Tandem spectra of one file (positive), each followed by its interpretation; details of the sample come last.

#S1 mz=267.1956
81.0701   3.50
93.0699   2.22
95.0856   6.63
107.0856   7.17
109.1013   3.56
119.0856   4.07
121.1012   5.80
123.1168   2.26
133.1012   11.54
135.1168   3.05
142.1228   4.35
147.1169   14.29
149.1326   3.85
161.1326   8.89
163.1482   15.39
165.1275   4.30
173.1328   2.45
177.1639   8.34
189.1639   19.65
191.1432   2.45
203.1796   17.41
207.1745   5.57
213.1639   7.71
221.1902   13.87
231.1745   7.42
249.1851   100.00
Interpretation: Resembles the [M+H-H2O]+ spectrum of 12,15-dihydroxy-7-methyl-8-oxabicyclo[11.3.0]hexadeca-2,10-dien-9-one (CC1CCCC=CC2CC(O)CC2C(O)C=CC(=O)O1, m/z 263.1642); the precursor differs by +H4. That gives C16H27O3+. Likely change: four more hydrogens. The link is tentative. RT = 9.1 min

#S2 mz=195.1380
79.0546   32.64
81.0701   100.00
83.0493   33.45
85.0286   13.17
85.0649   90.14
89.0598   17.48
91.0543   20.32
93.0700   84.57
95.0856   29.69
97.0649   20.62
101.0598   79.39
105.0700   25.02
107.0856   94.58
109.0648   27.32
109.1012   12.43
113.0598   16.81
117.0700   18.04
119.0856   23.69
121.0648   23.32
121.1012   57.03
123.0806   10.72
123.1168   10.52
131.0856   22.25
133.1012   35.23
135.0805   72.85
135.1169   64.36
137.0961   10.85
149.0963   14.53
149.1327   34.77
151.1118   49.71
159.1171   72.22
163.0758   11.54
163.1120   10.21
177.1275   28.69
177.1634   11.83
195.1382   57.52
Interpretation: The ion is C12H19O2+. RT = 9.0 min

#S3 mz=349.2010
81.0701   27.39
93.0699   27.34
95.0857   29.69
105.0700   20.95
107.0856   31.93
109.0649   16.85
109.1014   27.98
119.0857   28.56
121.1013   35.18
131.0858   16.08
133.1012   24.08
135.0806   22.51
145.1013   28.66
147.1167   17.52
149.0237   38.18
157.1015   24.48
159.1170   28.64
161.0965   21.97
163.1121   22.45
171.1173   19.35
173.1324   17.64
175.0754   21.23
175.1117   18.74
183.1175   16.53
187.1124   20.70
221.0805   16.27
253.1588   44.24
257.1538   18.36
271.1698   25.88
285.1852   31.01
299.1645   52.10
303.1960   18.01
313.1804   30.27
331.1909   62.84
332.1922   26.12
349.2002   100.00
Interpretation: The ion is C20H29O5+. RT = 9.1 min

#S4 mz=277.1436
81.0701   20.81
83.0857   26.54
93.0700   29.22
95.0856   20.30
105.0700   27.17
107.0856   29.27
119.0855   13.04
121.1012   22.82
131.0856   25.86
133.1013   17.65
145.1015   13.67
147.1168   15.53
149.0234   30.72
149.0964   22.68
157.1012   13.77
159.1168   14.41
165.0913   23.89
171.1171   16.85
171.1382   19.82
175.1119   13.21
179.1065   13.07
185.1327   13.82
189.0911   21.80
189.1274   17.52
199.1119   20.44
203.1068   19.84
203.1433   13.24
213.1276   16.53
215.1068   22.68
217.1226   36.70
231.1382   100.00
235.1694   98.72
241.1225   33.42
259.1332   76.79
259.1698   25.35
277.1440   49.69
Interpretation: The ion is C16H21O4+. RT = 9.2 min

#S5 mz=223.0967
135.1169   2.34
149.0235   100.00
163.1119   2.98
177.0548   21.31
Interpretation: The ion is C12H15O4+. RT = 9.1 min

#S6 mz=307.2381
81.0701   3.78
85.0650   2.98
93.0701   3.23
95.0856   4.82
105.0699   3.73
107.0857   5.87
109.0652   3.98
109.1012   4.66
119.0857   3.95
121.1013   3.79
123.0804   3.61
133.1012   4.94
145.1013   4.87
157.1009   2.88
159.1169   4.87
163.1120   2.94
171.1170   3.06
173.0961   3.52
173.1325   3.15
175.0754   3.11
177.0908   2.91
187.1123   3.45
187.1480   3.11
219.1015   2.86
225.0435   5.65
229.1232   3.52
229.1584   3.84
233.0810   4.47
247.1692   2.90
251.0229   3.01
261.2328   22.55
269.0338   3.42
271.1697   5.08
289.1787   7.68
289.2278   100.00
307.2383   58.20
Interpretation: C18H31N2O2+; most likely C18H30N2O2 as [M+H]+. No structure assigned. RT = 9.1 min

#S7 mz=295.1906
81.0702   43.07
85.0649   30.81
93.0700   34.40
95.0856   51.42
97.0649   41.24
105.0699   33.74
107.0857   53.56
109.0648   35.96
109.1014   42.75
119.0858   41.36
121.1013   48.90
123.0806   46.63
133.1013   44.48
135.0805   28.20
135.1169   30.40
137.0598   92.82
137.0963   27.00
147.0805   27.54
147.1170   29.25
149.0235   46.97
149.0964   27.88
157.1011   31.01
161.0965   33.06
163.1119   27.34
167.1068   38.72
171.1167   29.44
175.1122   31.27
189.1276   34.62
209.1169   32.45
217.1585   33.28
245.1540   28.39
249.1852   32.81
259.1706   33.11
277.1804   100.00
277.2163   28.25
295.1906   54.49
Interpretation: The ion is C17H27O4+. RT = 9.0 min

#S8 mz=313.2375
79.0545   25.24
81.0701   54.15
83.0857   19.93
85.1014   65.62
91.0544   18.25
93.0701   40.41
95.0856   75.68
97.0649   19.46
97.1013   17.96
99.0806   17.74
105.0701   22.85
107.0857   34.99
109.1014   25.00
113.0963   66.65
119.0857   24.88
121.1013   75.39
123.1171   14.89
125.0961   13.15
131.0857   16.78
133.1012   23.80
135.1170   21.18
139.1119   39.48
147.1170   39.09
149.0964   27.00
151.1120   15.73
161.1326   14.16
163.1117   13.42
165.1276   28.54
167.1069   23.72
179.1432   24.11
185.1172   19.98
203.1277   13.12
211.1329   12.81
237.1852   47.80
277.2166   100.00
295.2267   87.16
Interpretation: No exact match. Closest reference: FA 18:2;O3 ([M+H-H2O]+ 311.2217), shifted by +2.0157 (+H2). Ion formula C18H33O4+. The link is tentative. RT = 9.2 min

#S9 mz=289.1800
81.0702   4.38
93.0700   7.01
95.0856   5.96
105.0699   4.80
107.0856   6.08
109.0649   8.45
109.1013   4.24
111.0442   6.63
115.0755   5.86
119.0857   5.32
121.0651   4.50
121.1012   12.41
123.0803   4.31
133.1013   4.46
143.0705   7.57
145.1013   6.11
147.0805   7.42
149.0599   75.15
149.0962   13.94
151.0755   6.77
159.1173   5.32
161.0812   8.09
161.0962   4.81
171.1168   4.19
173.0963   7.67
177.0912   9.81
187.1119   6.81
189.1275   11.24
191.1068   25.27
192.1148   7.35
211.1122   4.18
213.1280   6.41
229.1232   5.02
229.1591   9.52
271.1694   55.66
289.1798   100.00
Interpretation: The ion is C18H25O3+. RT = 9.1 min

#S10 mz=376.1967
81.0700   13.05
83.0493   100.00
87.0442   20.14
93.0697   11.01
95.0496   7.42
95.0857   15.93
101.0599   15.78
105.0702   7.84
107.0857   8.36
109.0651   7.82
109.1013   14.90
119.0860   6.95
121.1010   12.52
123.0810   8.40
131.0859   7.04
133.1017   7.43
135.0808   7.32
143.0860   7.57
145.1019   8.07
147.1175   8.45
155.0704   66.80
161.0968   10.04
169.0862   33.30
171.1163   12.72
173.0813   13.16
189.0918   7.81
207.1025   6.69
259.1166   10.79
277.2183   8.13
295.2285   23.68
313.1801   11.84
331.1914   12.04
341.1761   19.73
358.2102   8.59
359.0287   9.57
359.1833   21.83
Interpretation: C17H30NO8+; most likely C17H26O8 as [M+NH4]+. No structure assigned. Likely class: Carboxylic acids and derivatives. RT = 9.2 min

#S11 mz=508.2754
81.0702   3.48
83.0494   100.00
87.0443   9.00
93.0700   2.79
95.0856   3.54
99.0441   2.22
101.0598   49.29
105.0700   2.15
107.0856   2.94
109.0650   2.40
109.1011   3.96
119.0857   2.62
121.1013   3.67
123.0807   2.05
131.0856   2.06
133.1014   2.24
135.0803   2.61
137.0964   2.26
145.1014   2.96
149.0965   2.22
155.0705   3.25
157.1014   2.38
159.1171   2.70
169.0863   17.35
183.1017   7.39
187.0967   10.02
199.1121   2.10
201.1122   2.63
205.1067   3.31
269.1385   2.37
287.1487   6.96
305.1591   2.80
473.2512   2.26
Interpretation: C23H42NO11+; most likely C23H38O11 as [M+NH4]+. No structure assigned. RT = 9.1 min

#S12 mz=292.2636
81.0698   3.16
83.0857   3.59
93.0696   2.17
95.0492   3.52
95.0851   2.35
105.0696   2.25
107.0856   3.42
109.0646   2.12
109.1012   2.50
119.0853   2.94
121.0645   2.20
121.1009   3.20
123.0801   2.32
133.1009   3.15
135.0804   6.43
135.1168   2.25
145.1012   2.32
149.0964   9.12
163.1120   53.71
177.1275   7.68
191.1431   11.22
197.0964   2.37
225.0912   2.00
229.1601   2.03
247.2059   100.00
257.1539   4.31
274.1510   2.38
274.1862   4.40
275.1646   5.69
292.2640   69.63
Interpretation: The ion is C19H34NO+. Likely class: Benzene and substituted derivatives. RT = 9.0 min

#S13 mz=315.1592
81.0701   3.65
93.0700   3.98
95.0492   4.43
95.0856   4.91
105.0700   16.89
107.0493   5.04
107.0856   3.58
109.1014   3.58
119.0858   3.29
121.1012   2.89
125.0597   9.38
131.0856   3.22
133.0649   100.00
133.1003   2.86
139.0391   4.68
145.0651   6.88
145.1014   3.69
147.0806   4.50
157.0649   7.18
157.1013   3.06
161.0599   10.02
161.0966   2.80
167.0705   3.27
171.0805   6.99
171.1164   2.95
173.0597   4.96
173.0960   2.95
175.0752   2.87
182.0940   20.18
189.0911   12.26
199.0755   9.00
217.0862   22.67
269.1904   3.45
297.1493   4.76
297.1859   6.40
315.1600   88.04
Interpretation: The ion is C19H23O4+. RT = 9.0 min

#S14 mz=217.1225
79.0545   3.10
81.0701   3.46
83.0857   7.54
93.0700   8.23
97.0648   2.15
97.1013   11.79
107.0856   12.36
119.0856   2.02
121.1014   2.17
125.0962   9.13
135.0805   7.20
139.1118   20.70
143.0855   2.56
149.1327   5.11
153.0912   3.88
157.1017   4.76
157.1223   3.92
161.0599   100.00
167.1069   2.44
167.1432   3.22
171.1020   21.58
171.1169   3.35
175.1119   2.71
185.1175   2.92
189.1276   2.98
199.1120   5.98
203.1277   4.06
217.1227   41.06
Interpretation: The ion is C14H17O2+. RT = 9.2 min

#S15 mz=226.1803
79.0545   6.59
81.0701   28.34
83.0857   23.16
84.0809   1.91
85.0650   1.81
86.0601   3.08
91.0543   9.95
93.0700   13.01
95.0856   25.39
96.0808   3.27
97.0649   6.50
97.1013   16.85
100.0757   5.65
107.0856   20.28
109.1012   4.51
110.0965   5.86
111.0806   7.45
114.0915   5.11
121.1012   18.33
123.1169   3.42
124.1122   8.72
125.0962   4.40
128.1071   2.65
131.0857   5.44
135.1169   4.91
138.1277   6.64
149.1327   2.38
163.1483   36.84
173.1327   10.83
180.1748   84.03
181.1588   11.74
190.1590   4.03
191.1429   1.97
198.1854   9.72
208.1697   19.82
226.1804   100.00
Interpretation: Level 3: related to the [M+H-H2O]+ ion of Brassylic acid, O=C(O)CCCCCCCCCCCC(=O)O, with +HN -O (-0.9840 Da). That gives C13H24NO2+. Likely change: O replaced by NH (such as acid to amide). The link is tentative. RT = 9.2 min

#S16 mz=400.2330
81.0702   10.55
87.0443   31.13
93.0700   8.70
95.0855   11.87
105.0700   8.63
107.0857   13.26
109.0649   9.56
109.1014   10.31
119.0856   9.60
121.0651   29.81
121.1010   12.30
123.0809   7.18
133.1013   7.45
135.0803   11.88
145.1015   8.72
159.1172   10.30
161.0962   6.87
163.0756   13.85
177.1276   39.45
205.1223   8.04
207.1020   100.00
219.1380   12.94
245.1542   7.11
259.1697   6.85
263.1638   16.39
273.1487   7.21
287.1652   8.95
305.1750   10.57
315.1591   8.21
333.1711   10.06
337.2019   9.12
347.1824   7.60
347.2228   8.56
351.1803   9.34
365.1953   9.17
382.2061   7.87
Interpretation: C20H34NO7+; most likely C20H30O7 as [M+NH4]+. No structure assigned. RT = 9.1 min.
Possible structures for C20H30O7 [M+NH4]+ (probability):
- Cc1cc(CCC(=O)OCCOCCOCC(=O)O)cc(C(C)(C)C)c1O (in silico): 0.10
- none of these: 0.90

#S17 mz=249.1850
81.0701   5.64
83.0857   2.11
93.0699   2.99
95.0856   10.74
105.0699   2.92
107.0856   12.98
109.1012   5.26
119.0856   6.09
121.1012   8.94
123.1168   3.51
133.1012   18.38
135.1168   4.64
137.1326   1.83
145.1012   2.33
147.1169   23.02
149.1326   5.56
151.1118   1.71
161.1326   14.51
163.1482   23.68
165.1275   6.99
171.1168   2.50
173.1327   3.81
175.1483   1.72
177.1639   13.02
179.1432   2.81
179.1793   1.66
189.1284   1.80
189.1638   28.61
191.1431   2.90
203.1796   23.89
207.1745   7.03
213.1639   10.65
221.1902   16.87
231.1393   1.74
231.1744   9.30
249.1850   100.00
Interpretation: The ion is C16H25O2+. RT = 9.1 min

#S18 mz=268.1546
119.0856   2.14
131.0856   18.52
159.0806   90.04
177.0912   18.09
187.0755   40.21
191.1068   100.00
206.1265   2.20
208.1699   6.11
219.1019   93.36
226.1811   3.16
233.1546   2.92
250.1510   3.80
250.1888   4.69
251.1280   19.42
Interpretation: C14H22NO4+; most likely C14H18O4 as [M+NH4]+. No structure assigned. RT = 9.2 min

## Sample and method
Source given for the study: environmental samples
Mass spectrometer: Q Exactive
Study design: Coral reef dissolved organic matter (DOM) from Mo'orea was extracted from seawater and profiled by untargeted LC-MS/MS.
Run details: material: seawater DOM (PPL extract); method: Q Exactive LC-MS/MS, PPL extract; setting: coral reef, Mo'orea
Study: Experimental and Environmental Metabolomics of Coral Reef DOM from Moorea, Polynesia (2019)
